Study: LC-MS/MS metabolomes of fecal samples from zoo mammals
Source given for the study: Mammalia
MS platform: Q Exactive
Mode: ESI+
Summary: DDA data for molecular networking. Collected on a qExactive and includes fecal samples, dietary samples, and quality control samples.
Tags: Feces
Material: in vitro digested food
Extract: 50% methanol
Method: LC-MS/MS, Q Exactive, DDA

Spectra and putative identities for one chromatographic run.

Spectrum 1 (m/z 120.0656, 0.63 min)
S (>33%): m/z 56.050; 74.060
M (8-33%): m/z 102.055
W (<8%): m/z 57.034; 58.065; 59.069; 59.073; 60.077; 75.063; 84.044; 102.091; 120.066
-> Composition C4H10NO3+; not identified further.
Peaks: 56.050 C3H6N+ (loss of CH2O2 + H2O); 74.060 C3H8NO+ (loss of CH2O2); 84.044 C4H6NO+ (loss of 2 H2O); 102.055 C4H8NO2+ (loss of H2O); 120.066 C4H10NO3+ (precursor)

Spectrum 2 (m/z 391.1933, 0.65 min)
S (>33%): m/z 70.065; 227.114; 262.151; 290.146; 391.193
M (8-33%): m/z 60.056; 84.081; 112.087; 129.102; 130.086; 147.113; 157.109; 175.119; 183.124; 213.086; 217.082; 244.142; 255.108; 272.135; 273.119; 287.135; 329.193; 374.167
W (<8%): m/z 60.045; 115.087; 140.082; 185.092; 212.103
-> C14H27N6O7+; most likely C14H26N6O7 as [M+H]+. No structure assigned.
Structure candidates for C14H26N6O7 [M+H]+, most likely first: Arg-Asp-Thr, CC(O)C(NC(=O)C(CC(=O)O)NC(=O)C(N)CCCN=C(N)N)C(=O)O, p=48%; none of these, p=52%
Peaks: 60.045 C2H6NO+; 70.065 C4H8N+; 84.081 C5H10N+; 112.087 C5H10N3+; 115.087 C5H11N2O+; 129.102 C6H13N2O+; 130.086 C6H12NO2+; 140.082 C6H10N3O+; 147.113 C6H15N2O2+; 157.109 C6H13N4O+; 175.119 C6H15N4O2+; 183.124 C8H15N4O+; 185.092 C8H13N2O3+; 212.103 C9H14N3O3+ (loss of C5H13N3O4); 213.086 C9H13N2O4+ (loss of C5H14N4O3); 217.082 C8H13N2O5+ (loss of C6H14N4O2); 227.114 C9H15N4O3+ (loss of C5H12N2O4); 255.108 C10H15N4O4+ (loss of C4H12N2O3); 262.151 C9H20N5O4+ (loss of C5H7NO3); 272.135 C10H18N5O4+ (loss of C4H9NO3); 273.119 C10H17N4O5+ (loss of C4H10N2O2); 287.135 C11H19N4O5+ (loss of C3H8N2O2); 290.146 C10H20N5O5+ (loss of C4H7NO2); 329.193 C13H25N6O4+ (loss of CH2O3); 374.167 C14H24N5O7+ (loss of NH3); 391.193 C14H27N6O7+ (precursor)

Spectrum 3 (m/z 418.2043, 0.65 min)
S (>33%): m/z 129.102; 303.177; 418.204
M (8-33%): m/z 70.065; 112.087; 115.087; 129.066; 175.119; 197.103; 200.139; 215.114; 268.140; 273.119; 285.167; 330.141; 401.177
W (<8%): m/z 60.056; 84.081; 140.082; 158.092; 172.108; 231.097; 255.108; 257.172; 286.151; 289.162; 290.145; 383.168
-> C15H28N7O7+; most likely C15H27N7O7 as [M+H]+. No structure assigned.
Structure candidates for C15H27N7O7 [M+H]+, most likely first: CC(N)C(=O)NCC(=O)NC(CCCNC(=N)N)C(=O)NC(CC(=O)O)C(=O)O (in silico), p=12%; none of these, p=88%
Peaks: 70.065 C4H8N+; 84.081 C5H10N+; 112.087 C5H10N3+; 115.087 C5H11N2O+; 129.066 C5H9N2O2+; 129.102 C6H13N2O+; 140.082 C6H10N3O+; 158.092 C6H12N3O2+; 172.108 C7H14N3O2+; 175.119 C6H15N4O2+; 197.103 C8H13N4O2+; 200.139 C9H18N3O2+; 215.114 C8H15N4O3+; 231.097 C9H15N2O5+ (loss of C6H13N5O2); 255.108 C10H15N4O4+ (loss of C5H13N3O3); 257.172 C10H21N6O2+ (loss of C5H7NO5); 268.140 C11H18N5O3+ (loss of C4H10N2O4); 273.119 C10H17N4O5+ (loss of C5H11N3O2); 286.151 C11H20N5O4+ (loss of C4H8N2O3); 289.162 C10H21N6O4+ (loss of C5H7NO3); 303.177 C11H23N6O4+ (loss of C4H5NO3); 330.141 C12H20N5O6+ (loss of C3H8N2O); 383.168 C15H23N6O6+ (loss of H2O + NH3); 401.177 C15H25N6O7+ (loss of NH3); 418.204 C15H28N7O7+ (precursor)

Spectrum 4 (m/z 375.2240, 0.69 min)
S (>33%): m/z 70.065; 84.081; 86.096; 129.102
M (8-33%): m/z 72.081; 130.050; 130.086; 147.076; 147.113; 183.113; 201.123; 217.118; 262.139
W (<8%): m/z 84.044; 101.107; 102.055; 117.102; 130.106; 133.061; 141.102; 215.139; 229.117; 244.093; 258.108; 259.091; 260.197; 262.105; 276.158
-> C16H31N4O6+; most likely C16H30N4O6 as [M+H]+. No structure assigned. Likely class: Polypeptides.
Structure candidates for C16H30N4O6 [M+H]+, most likely first: aspartylleucyllysine, CC(C)CC(NC(=O)C(N)CC(=O)O)C(=O)NC(CCCCN)C(=O)O, p=27%; aspartylisoleucyllysine, CCC(C)C(NC(=O)C(N)CC(=O)O)C(=O)NC(CCCCN)C(=O)O, p=6%; leucylaspartyllysine, CC(C)CC(N)C(=O)NC(CC(=O)O)C(=O)NC(CCCCN)C(=O)O, p=4%; none of these, p=63%
Peaks: 70.065 C4H8N+; 72.081 C4H10N+; 84.044 C4H6NO+; 84.081 C5H10N+; 86.096 C5H12N+; 101.107 C5H13N2+; 102.055 C4H8NO2+; 117.102 C5H13N2O+; 129.102 C6H13N2O+; 130.050 C5H8NO3+; 130.086 C6H12NO2+; 133.061 C4H9N2O3+; 141.102 C7H13N2O+; 147.076 C5H11N2O3+; 147.113 C6H15N2O2+; 183.113 C9H15N2O2+ (loss of C7H16N2O4); 201.123 C9H17N2O3+ (loss of C7H14N2O3); 215.139 C10H19N2O3+ (loss of C6H12N2O3); 217.118 C9H17N2O4+ (loss of C7H14N2O2); 229.117 C10H17N2O4+ (loss of C6H14N2O2); 244.093 C9H14N3O5+ (loss of C7H17NO); 258.108 C10H16N3O5+ (loss of C6H15NO); 260.197 C12H26N3O3+ (loss of C4H5NO3); 262.139 C10H20N3O5+ (loss of C6H11NO)

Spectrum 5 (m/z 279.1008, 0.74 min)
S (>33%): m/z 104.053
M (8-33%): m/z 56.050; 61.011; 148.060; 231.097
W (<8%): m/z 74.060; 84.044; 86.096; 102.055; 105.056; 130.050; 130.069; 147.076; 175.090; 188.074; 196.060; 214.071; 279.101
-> C10H19N2O5S+; most likely C10H18N2O5S as [M+H]+. No structure assigned.
Structure candidates for C10H18N2O5S [M+H]+, most likely first: Met-Glu, CSCCC(N)C(=O)NC(CCC(=O)O)C(=O)O, p=59%; none of these, p=41%
Peaks: 56.050 C3H6N+; 61.011 C2H5S+; 84.044 C4H6NO+ (loss of C6H13NO4S); 104.053 C4H10NS+ (loss of C6H9NO5); 130.050 C5H8NO3+ (loss of C5H11NO2S); 148.060 C5H10NO4+ (loss of C5H9NOS); 231.097 C9H15N2O5+ (loss of CH4S); 279.101 C10H19N2O5S+ (precursor)

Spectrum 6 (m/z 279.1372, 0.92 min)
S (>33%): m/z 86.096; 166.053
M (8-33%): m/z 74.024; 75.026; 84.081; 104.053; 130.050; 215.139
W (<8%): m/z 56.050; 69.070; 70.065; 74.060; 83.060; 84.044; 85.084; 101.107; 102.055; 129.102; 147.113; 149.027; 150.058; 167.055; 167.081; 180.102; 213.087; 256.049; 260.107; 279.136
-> C11H23N2O4S+; most likely C11H22N2O4S as [M+H]+. No structure assigned.
Structure candidates for C11H22N2O4S [M+H]+, most likely first: Ile-Met(O), CCC(C)C(N)C(=O)NC(CC[S+](C)[O-])C(=O)O, p=21%; CC(C)CC(N)C(=O)NC(CCS(C)=O)C(=O)O, p=9%; none of these, p=70%
Peaks: 56.050 C3H6N+; 74.024 C2H4NO2+; 75.026 C3H7S+; 84.044 C4H6NO+ (loss of C7H17NO3S); 84.081 C5H10N+ (loss of C6H13NO4S); 86.096 C5H12N+ (loss of C6H11NO4S); 104.053 C4H10NS+ (loss of C7H13NO4); 129.102 C6H13N2O+ (loss of C5H10O3S); 130.050 C5H8NO3+ (loss of C6H15NOS); 149.027 C5H9O3S+ (loss of C6H14N2O); 166.053 C5H12NO3S+ (loss of C6H11NO); 180.102 C10H14NO2+ (loss of CH9NO2S); 215.139 C10H19N2O3+ (loss of CH4OS); 279.136 C11H23N2O4S+ (precursor)

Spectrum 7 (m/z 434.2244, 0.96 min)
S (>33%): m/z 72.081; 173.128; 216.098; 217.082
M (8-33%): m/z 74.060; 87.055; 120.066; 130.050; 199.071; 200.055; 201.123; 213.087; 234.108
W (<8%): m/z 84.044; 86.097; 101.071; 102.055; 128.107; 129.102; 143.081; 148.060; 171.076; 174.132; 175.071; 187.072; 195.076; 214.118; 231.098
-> C17H32N5O8+; most likely C17H31N5O8 as [M+H]+. No structure assigned. Likely class: Polypeptides.
Structure candidates for C17H31N5O8 [M+H]+, most likely first: CC(C)C(NC(=O)C(N)C(C)O)C(=O)NC(CC(N)=O)C(=O)NC(C(=O)O)C(C)O (in silico), p=17%; none of these, p=83%
Peaks: 72.081 C4H10N+; 74.060 C3H8NO+; 86.097 C5H12N+; 87.055 C3H7N2O+; 101.071 C4H9N2O+; 102.055 C4H8NO2+; 120.066 C4H10NO3+; 128.107 C7H14NO+; 129.102 C6H13N2O+; 130.050 C5H8NO3+; 171.076 C7H11N2O3+; 173.128 C8H17N2O2+; 175.071 C6H11N2O4+; 195.076 C9H11N2O3+; 199.071 C8H11N2O4+; 200.055 C8H10NO5+; 201.123 C9H17N2O3+; 213.087 C9H13N2O4+; 214.118 C9H16N3O3+; 216.098 C8H14N3O4+; 217.082 C8H13N2O5+; 234.108 C8H16N3O5+

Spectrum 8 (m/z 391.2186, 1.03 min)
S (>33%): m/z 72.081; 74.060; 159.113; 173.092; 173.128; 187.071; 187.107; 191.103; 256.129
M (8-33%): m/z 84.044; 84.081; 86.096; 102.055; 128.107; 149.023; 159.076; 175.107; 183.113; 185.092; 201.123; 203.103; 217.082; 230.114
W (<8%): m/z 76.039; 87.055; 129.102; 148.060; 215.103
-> C16H31N4O7+; most likely C16H30N4O7 as [M+H]+. No structure assigned.
Structure candidates for C16H30N4O7 [M+H]+, most likely first: CC(NC(=O)C(NC(=O)C(NC(=O)C(N)C(C)C)C(C)O)C(C)O)C(=O)O (in silico), p=12%; none of these, p=88%
Peaks: 72.081 C4H10N+; 74.060 C3H8NO+; 76.039 C2H6NO2+; 84.044 C4H6NO+; 84.081 C5H10N+; 86.096 C5H12N+; 87.055 C3H7N2O+; 102.055 C4H8NO2+; 128.107 C7H14NO+; 129.102 C6H13N2O+; 148.060 C5H10NO4+; 149.023 C8H5O3+; 159.076 C6H11N2O3+; 159.113 C7H15N2O2+; 173.092 C7H13N2O3+; 173.128 C8H17N2O2+; 175.107 C7H15N2O3+; 183.113 C9H15N2O2+; 185.092 C8H13N2O3+; 187.071 C7H11N2O4+; 187.107 C8H15N2O3+; 191.103 C7H15N2O4+; 201.123 C9H17N2O3+ (loss of C7H14N2O4); 203.103 C8H15N2O4+ (loss of C8H16N2O3); 215.103 C9H15N2O4+ (loss of C7H16N2O3); 217.082 C8H13N2O5+ (loss of C8H18N2O2); 230.114 C9H16N3O4+ (loss of C7H15NO3); 256.129 C11H18N3O4+ (loss of C5H13NO3)

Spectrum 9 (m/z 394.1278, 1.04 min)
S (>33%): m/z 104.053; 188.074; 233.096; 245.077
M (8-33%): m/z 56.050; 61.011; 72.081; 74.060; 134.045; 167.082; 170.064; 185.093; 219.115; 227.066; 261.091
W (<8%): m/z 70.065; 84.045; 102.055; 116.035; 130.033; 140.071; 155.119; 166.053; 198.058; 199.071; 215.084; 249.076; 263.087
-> C14H24N3O8S+; most likely C14H23N3O8S as [M+H]+. No structure assigned.
Structure candidates for C14H23N3O8S [M+H]+, most likely first: Met-Glu-Asp, CSCCC(N)C(=O)NC(CCC(=O)O)C(=O)NC(CC(=O)O)C(=O)O, p=47%; none of these, p=53%
Peaks: 56.050 C3H6N+; 61.011 C2H5S+; 72.081 C4H10N+; 74.060 C3H8NO+; 102.055 C4H8NO2+; 104.053 C4H10NS+; 134.045 C4H8NO4+; 167.082 C8H11N2O2+; 170.064 C8H12NOS+; 185.093 C8H13N2O3+; 188.074 C8H14NO2S+; 215.084 C9H15N2O2S+ (loss of C5H9NO6); 219.115 C9H19N2O2S+ (loss of C5H5NO6); 227.066 C9H11N2O5+ (loss of C5H13NO3S); 233.096 C9H17N2O3S+ (loss of C5H7NO5); 245.077 C9H13N2O6+ (loss of C5H11NO2S); 261.091 C10H17N2O4S+ (loss of C4H7NO4); 263.087 C9H15N2O7+ (loss of C5H9NOS)

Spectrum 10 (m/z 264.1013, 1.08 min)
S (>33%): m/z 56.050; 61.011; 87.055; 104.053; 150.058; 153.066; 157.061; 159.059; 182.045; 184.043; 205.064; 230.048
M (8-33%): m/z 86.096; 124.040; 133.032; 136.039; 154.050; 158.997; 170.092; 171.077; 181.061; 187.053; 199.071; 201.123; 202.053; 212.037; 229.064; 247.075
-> C9H18N3O4S+; most likely C9H17N3O4S as [M+H]+. No structure assigned. Likely class: Carboxylic acids and derivatives.
Structure candidates for C9H17N3O4S [M+H]+, most likely first: Asn-Met, CSCCC(NC(=O)C(N)CC(N)=O)C(=O)O, p=47%; none of these, p=53%
Peaks: 56.050 C3H6N+; 61.011 C2H5S+; 86.096 C5H12N+ (loss of C4H6N2O4S); 87.055 C3H7N2O+ (loss of C6H11NO3S); 104.053 C4H10NS+ (loss of C5H8N2O4); 124.040 C6H6NO2+ (loss of C3H12N2O2S); 133.032 C5H9O2S+ (loss of C4H9N3O2); 136.039 C7H6NO2+ (loss of C2H12N2O2S); 150.058 C5H12NO2S+ (loss of C4H6N2O2); 153.066 C7H9N2O2+ (loss of C2H9NO2S); 154.050 C7H8NO3+ (loss of C2H10N2OS); 157.061 C6H9N2O3+ (loss of C3H9NOS); 159.059 C6H11N2OS+ (loss of C3H7NO3); 170.092 C7H12N3O2+ (loss of C2H6O2S); 171.077 C7H11N2O3+ (loss of C2H7NOS); 181.061 C8H9N2O3+ (loss of CH9NOS); 184.043 C8H10NO2S+ (loss of CH8N2O2); 187.053 C7H11N2O2S+ (loss of C2H7NO2); 199.071 C8H11N2O4+ (loss of CH7NS); 201.123 C9H17N2O3+ (loss of HNOS); 202.053 C8H12NO3S+ (loss of CH6N2O); 205.064 C7H13N2O3S+ (loss of C2H5NO); 229.064 C9H13N2O3S+ (loss of H2O + NH3); 247.075 C9H15N2O4S+ (loss of NH3)

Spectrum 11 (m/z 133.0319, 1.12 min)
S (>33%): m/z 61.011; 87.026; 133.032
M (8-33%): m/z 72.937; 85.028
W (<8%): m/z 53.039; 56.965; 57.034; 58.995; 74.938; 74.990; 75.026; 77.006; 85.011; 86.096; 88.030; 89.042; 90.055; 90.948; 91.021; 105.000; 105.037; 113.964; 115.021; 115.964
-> Composition C5H9O2S+; not identified further. Possibly formed in the source.
Peaks: 57.034 C3H5O+ (loss of C2H4OS); 58.995 C2H3S+ (loss of C3H6O2); 61.011 C2H5S+ (loss of C3H4O2); 74.990 C2H3OS+ (loss of C3H6O); 75.026 C3H7S+ (loss of C2H2O2); 85.011 C4H5S+ (loss of CH4O2); 85.028 C4H5O2+ (loss of CH4S); 87.026 C4H7S+ (loss of CH2O2); 105.000 C3H5O2S+ (loss of C2H4); 105.037 C4H9OS+ (loss of CO); 133.032 C5H9O2S+ (precursor)

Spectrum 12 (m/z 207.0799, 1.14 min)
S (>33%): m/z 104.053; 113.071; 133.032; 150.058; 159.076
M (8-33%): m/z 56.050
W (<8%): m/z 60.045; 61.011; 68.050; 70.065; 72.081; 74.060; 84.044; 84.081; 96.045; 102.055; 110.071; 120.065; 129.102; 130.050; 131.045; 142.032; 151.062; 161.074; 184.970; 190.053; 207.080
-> Putatively Glycyl-dl-methionine (C7H14N2O3S, [M+H]+): CSCCC(NC(=O)CN)C(=O)O Regioisomers cannot be ruled out by MS2.
Peaks: 56.050 C3H6N+ (loss of C4H9NO3S); 60.045 C2H6NO+ (loss of C5H9NO2S); 61.011 C2H5S+ (loss of C5H10N2O3); 68.050 C4H6N+ (loss of C3H9NO3S); 70.065 C4H8N+ (loss of C3H7NO3S); 72.081 C4H10N+ (loss of C3H5NO3S); 74.060 C3H8NO+ (loss of C4H7NO2S); 84.044 C4H6NO+ (loss of C3H9NO2S); 84.081 C5H10N+ (loss of C2H5NO3S); 96.045 C5H6NO+ (loss of C2H9NO2S); 102.055 C4H8NO2+ (loss of C3H7NOS); 104.053 C4H10NS+ (loss of C3H5NO3); 113.071 C5H9N2O+ (loss of C2H6O2S); 129.102 C6H13N2O+ (loss of CH2O2S); 130.050 C5H8NO3+ (loss of C2H7NS); 133.032 C5H9O2S+ from *C(CCSC)C(=O)O; 150.058 C5H12NO2S+ from *NC(CCSC)C(=O)O; 159.076 C6H11N2O3+ (loss of CH4S); 161.074 C6H13N2OS+ (loss of CH2O2); 190.053 C7H12NO3S+ (loss of NH3); 207.080 C7H15N2O3S+ (precursor)

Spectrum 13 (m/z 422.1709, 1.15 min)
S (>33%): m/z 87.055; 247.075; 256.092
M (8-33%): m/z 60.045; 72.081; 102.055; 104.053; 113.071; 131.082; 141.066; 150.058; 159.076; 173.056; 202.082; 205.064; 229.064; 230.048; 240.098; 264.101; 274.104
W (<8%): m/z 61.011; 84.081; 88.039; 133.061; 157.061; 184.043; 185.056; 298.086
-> C15H28N5O7S+; most likely C15H27N5O7S as [M+H]+. No structure assigned.
Structure candidates for C15H27N5O7S [M+H]+, most likely first: CSCCC(NC(=O)C(CC(N)=O)NC(=O)C(CO)NC(=O)C(C)N)C(=O)O (in silico), p=21%; none of these, p=79%
Peaks: 60.045 C2H6NO+; 72.081 C4H10N+; 87.055 C3H7N2O+; 88.039 C3H6NO2+; 102.055 C4H8NO2+; 104.053 C4H10NS+; 113.071 C5H9N2O+; 131.082 C5H11N2O2+; 141.066 C6H9N2O2+; 150.058 C5H12NO2S+; 157.061 C6H9N2O3+; 159.076 C6H11N2O3+; 173.056 C6H9N2O4+; 184.043 C8H10NO2S+; 202.082 C7H12N3O4+; 205.064 C7H13N2O3S+; 229.064 C9H13N2O3S+ (loss of C6H15N3O4); 230.048 C9H12NO4S+ (loss of C6H16N4O3); 240.098 C10H14N3O4+ (loss of C5H14N2O3S); 247.075 C9H15N2O4S+ (loss of C6H13N3O3); 256.092 C10H14N3O5+ (loss of C5H14N2O2S); 264.101 C9H18N3O4S+ (loss of C6H10N2O3); 274.104 C10H16N3O6+ (loss of C5H12N2OS); 298.086 C12H16N3O4S+ (loss of C3H12N2O3)

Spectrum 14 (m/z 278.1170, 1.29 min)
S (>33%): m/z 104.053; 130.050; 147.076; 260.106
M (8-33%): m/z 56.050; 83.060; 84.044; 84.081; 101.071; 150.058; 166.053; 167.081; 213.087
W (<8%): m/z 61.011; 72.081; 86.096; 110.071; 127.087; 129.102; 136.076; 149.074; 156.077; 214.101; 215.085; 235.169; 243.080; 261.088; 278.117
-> C10H20N3O4S+; most likely C10H19N3O4S as [M+H]+. No structure assigned. Likely class: Carboxylic acids and derivatives.
Structure candidates for C10H19N3O4S [M+H]+, most likely first: Gln-Met, CSCCC(NC(=O)C(N)CCC(N)=O)C(=O)O, p=23%; none of these, p=77%
Peaks: 56.050 C3H6N+; 61.011 C2H5S+; 72.081 C4H10N+; 83.060 C4H7N2+ (loss of C6H13NO4S); 84.044 C4H6NO+ (loss of C6H14N2O3S); 84.081 C5H10N+ (loss of C5H10N2O4S); 86.096 C5H12N+ (loss of C5H8N2O4S); 101.071 C4H9N2O+ (loss of C6H11NO3S); 104.053 C4H10NS+ (loss of C6H10N2O4); 110.071 C5H8N3+ (loss of C5H12O4S); 127.087 C6H11N2O+ (loss of C4H9NO3S); 129.102 C6H13N2O+ (loss of C4H7NO3S); 130.050 C5H8NO3+ (loss of C5H12N2OS); 136.076 C8H10NO+ (loss of C2H10N2O3S); 147.076 C5H11N2O3+ (loss of C5H9NOS); 149.074 C5H13N2OS+ (loss of C5H7NO3); 150.058 C5H12NO2S+ (loss of C5H8N2O2); 166.053 C5H12NO3S+ (loss of C5H8N2O); 167.081 C8H11N2O2+ (loss of C2H9NO2S); 213.087 C9H13N2O4+ (loss of CH7NS); 215.085 C9H15N2O2S+ (loss of CH5NO2); 260.106 C10H18N3O3S+ (loss of H2O); 278.117 C10H20N3O4S+ (precursor)

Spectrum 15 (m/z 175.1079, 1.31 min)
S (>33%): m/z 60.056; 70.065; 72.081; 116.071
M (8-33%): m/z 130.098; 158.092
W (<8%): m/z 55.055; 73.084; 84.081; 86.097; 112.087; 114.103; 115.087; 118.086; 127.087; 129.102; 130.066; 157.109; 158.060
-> C7H15N2O3+; most likely C7H14N2O3 as [M+H]+. No structure assigned.
Structure candidates for C7H14N2O3 [M+H]+, most likely first: Gly-Val, CC(C)C(NC(=O)CN)C(=O)O, p=50%; none of these, p=50%
Peaks: 70.065 C4H8N+ (loss of C3H7NO3); 72.081 C4H10N+ (loss of C3H5NO3); 116.071 C5H10NO2+ (loss of C2H5NO); 118.086 C5H12NO2+ (loss of C2H3NO); 129.102 C6H13N2O+ (loss of CH2O2)

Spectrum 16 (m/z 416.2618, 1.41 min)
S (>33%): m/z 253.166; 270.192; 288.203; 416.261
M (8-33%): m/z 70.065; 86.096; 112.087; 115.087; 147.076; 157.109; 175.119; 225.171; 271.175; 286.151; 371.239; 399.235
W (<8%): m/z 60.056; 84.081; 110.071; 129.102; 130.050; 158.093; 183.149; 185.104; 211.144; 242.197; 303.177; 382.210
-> C17H34N7O5+; most likely C17H33N7O5 as [M+H]+. No structure assigned.
Peaks: 70.065 C4H8N+; 84.081 C5H10N+; 86.096 C5H12N+; 110.071 C5H8N3+; 112.087 C5H10N3+; 115.087 C5H11N2O+; 129.102 C6H13N2O+; 130.050 C5H8NO3+; 147.076 C5H11N2O3+; 157.109 C6H13N4O+; 158.093 C6H12N3O2+; 175.119 C6H15N4O2+; 183.149 C10H19N2O+; 185.104 C7H13N4O2+; 211.144 C11H19N2O2+; 225.171 C11H21N4O+ (loss of C6H13N3O4); 242.197 C11H24N5O+ (loss of C6H10N2O4); 253.166 C12H21N4O2+ (loss of C5H13N3O3); 270.192 C12H24N5O2+ (loss of C5H10N2O3); 271.175 C10H21N7O2+•; 286.151 C11H20N5O4+ (loss of C6H14N2O); 288.203 C12H26N5O3+ (loss of C5H8N2O2); 303.177 C11H23N6O4+ (loss of C6H11NO); 371.239 C16H31N6O4+ (loss of CH3NO); 399.235 C17H31N6O5+ (loss of NH3); 416.261 C17H34N7O5+ (precursor)

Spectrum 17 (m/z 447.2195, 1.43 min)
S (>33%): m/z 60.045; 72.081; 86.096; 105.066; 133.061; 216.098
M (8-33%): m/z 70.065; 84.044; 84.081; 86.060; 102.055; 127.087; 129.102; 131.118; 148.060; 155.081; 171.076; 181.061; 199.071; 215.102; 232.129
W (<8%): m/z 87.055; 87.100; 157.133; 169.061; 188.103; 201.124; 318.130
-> C17H31N6O8+; most likely C17H30N6O8 as [M+H]+. No structure assigned.
Structure candidates for C17H30N6O8 [M+H]+, most likely first: CC(C)C(NC(=O)C(CCC(N)=O)NC(=O)C(N)CO)C(=O)NC(CC(N)=O)C(=O)O (in silico), p=14%; none of these, p=86%
Peaks: 60.045 C2H6NO+; 70.065 C4H8N+; 72.081 C4H10N+; 84.044 C4H6NO+; 84.081 C5H10N+; 86.060 C4H8NO+; 86.096 C5H12N+; 87.055 C3H7N2O+; 102.055 C4H8NO2+; 105.066 C3H9N2O2+; 127.087 C6H11N2O+; 129.102 C6H13N2O+; 131.118 C6H15N2O+; 133.061 C4H9N2O3+; 148.060 C5H10NO4+; 155.081 C7H11N2O2+; 157.133 C8H17N2O+; 169.061 C7H9N2O3+; 171.076 C7H11N2O3+; 181.061 C8H9N2O3+; 188.103 C7H14N3O3+; 199.071 C8H11N2O4+; 201.124 C9H17N2O3+; 215.102 C9H15N2O4+; 216.098 C8H14N3O4+; 232.129 C9H18N3O4+; 318.130 C12H20N3O7+ (loss of C5H11N3O)

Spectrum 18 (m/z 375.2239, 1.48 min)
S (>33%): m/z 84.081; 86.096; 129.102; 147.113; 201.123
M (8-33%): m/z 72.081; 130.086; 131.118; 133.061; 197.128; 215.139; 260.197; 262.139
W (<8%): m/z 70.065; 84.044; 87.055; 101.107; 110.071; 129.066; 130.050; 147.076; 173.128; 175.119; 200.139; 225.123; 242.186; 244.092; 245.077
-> C16H31N4O6+; most likely C16H30N4O6 as [M+H]+. No structure assigned. Likely class: Polypeptides.
Structure candidates for C16H30N4O6 [M+H]+, most likely first: aspartylleucyllysine, CC(C)CC(NC(=O)C(N)CC(=O)O)C(=O)NC(CCCCN)C(=O)O, p=27%; aspartylisoleucyllysine, CCC(C)C(NC(=O)C(N)CC(=O)O)C(=O)NC(CCCCN)C(=O)O, p=6%; leucylaspartyllysine, CC(C)CC(N)C(=O)NC(CC(=O)O)C(=O)NC(CCCCN)C(=O)O, p=4%; none of these, p=63%
Peaks: 70.065 C4H8N+; 72.081 C4H10N+; 84.081 C5H10N+; 86.096 C5H12N+; 87.055 C3H7N2O+; 101.107 C5H13N2+; 110.071 C5H8N3+; 129.066 C5H9N2O2+; 129.102 C6H13N2O+; 130.050 C5H8NO3+; 130.086 C6H12NO2+; 131.118 C6H15N2O+; 133.061 C4H9N2O3+; 147.076 C5H11N2O3+; 147.113 C6H15N2O2+; 173.128 C8H17N2O2+; 175.119 C6H15N4O2+; 197.128 C10H17N2O2+ (loss of C6H14N2O4); 200.139 C9H18N3O2+ (loss of C7H13NO4); 201.123 C9H17N2O3+ (loss of C7H14N2O3); 215.139 C10H19N2O3+ (loss of C6H12N2O3); 225.123 C11H17N2O3+ (loss of C5H14N2O3); 242.186 C12H24N3O2+ (loss of C4H7NO4); 244.092 C9H14N3O5+ (loss of C7H17NO); 245.077 C9H13N2O6+ (loss of C7H18N2); 260.197 C12H26N3O3+ (loss of C4H5NO3); 262.139 C10H20N3O5+ (loss of C6H11NO)

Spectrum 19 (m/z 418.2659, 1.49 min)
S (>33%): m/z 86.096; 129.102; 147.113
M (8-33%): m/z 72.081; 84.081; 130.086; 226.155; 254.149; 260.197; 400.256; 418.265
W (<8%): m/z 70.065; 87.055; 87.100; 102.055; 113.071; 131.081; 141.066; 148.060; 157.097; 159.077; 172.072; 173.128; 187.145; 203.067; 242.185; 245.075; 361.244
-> C18H36N5O6+; most likely C18H35N5O6 as [M+H]+. No structure assigned.
Peaks: 72.081 C4H10N+; 84.081 C5H10N+; 86.096 C5H12N+; 129.102 C6H13N2O+; 130.086 C6H12NO2+; 131.081 C5H11N2O2+; 147.113 C6H15N2O2+; 159.077 C6H11N2O3+; 226.155 C11H20N3O2+ (loss of C7H16N2O4); 254.149 C12H20N3O3+ (loss of C6H16N2O3); 260.197 C12H26N3O3+ (loss of C6H10N2O3); 400.256 C18H34N5O5+ (loss of H2O); 418.265 C18H36N5O6+ (precursor)

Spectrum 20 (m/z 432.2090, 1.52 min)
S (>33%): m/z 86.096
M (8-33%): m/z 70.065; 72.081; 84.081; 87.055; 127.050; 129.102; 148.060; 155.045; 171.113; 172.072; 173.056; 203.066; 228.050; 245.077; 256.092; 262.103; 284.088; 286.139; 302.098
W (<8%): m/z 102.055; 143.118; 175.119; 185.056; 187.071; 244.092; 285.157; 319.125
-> C17H30N5O8+; most likely C17H29N5O8 as [M+H]+. No structure assigned.
Structure candidates for C17H29N5O8 [M+H]+, most likely first: CCC(C)C(N)C(=O)NCC(=O)NC(CC(N)=O)C(=O)NC(CCC(=O)O)C(=O)O (in silico), p=10%; none of these, p=90%
Peaks: 70.065 C4H8N+; 72.081 C4H10N+; 84.081 C5H10N+; 86.096 C5H12N+; 87.055 C3H7N2O+; 102.055 C4H8NO2+; 127.050 C5H7N2O2+; 129.102 C6H13N2O+; 143.118 C7H15N2O+; 148.060 C5H10NO4+; 155.045 C6H7N2O3+; 171.113 C8H15N2O2+; 172.072 C6H10N3O3+; 173.056 C6H9N2O4+; 175.119 C6H15N4O2+; 185.056 C7H9N2O4+; 187.071 C7H11N2O4+; 203.066 C7H11N2O5+; 228.050 C9H10NO6+; 244.092 C9H14N3O5+ (loss of C8H16N2O3); 245.077 C9H13N2O6+ (loss of C8H17N3O2); 256.092 C10H14N3O5+ (loss of C7H16N2O3); 262.103 C9H16N3O6+ (loss of C8H14N2O2); 284.088 C11H14N3O6+ (loss of C6H16N2O2); 285.157 C12H21N4O4+ (loss of C5H9NO4); 286.139 C12H20N3O5+ (loss of C5H10N2O3); 302.098 C11H16N3O7+ (loss of C6H14N2O); 319.125 C11H19N4O7+ (loss of C6H11NO)

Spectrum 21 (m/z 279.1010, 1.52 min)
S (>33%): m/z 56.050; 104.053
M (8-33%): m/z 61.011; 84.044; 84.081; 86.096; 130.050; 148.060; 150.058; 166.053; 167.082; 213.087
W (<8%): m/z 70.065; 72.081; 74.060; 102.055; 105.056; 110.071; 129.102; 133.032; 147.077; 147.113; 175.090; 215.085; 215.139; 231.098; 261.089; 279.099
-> C10H19N2O5S+; most likely C10H18N2O5S as [M+H]+. No structure assigned. Likely class: Carboxylic acids and derivatives.
Peaks: 56.050 C3H6N+; 61.011 C2H5S+; 74.060 C3H8NO+; 84.044 C4H6NO+ (loss of C6H13NO4S); 84.081 C5H10N+ (loss of C5H9NO5S); 86.096 C5H12N+ (loss of C5H7NO5S); 102.055 C4H8NO2+ (loss of C6H11NO3S); 104.053 C4H10NS+ (loss of C6H9NO5); 130.050 C5H8NO3+ (loss of C5H11NO2S); 148.060 C5H10NO4+ (loss of C5H9NOS); 150.058 C5H12NO2S+ (loss of C5H7NO3); 166.053 C5H12NO3S+ (loss of C5H7NO2); 167.082 C8H11N2O2+ (loss of C2H8O3S); 213.087 C9H13N2O4+ (loss of CH6OS); 231.098 C9H15N2O5+ (loss of CH4S); 279.099 C10H19N2O5S+ (precursor)

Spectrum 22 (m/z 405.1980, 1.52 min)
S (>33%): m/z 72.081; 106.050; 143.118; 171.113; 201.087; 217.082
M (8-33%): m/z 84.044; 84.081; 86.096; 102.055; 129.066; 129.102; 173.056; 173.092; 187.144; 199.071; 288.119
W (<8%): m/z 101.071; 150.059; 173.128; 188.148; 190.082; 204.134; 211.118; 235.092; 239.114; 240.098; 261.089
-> C16H29N4O8+; most likely C16H28N4O8 as [M+H]+. No structure assigned.
Structure candidates for C16H28N4O8 [M+H]+, most likely first: CC(NC(=O)C(N)C(C)C)C(=O)NC(CCC(=O)O)C(=O)NC(CO)C(=O)O (in silico), p=14%; CC(N)C(=O)NC(C(=O)NC(CCC(=O)O)C(=O)NC(CO)C(=O)O)C(C)C (in silico), p=3%; none of these, p=83%
Peaks: 72.081 C4H10N+; 84.044 C4H6NO+; 84.081 C5H10N+; 86.096 C5H12N+; 101.071 C4H9N2O+; 102.055 C4H8NO2+; 106.050 C3H8NO3+; 129.066 C5H9N2O2+; 129.102 C6H13N2O+; 143.118 C7H15N2O+; 171.113 C8H15N2O2+; 173.056 C6H9N2O4+; 173.092 C7H13N2O3+; 173.128 C8H17N2O2+; 187.144 C9H19N2O2+; 190.082 C6H12N3O4+; 199.071 C8H11N2O4+; 201.087 C8H13N2O4+; 204.134 C8H18N3O3+; 217.082 C8H13N2O5+ (loss of C8H16N2O3); 235.092 C8H15N2O6+ (loss of C8H14N2O2); 239.114 C10H15N4O3+ (loss of C6H14O5); 240.098 C10H14N3O4+ (loss of C6H15NO4); 288.119 C11H18N3O6+ (loss of C5H11NO2)
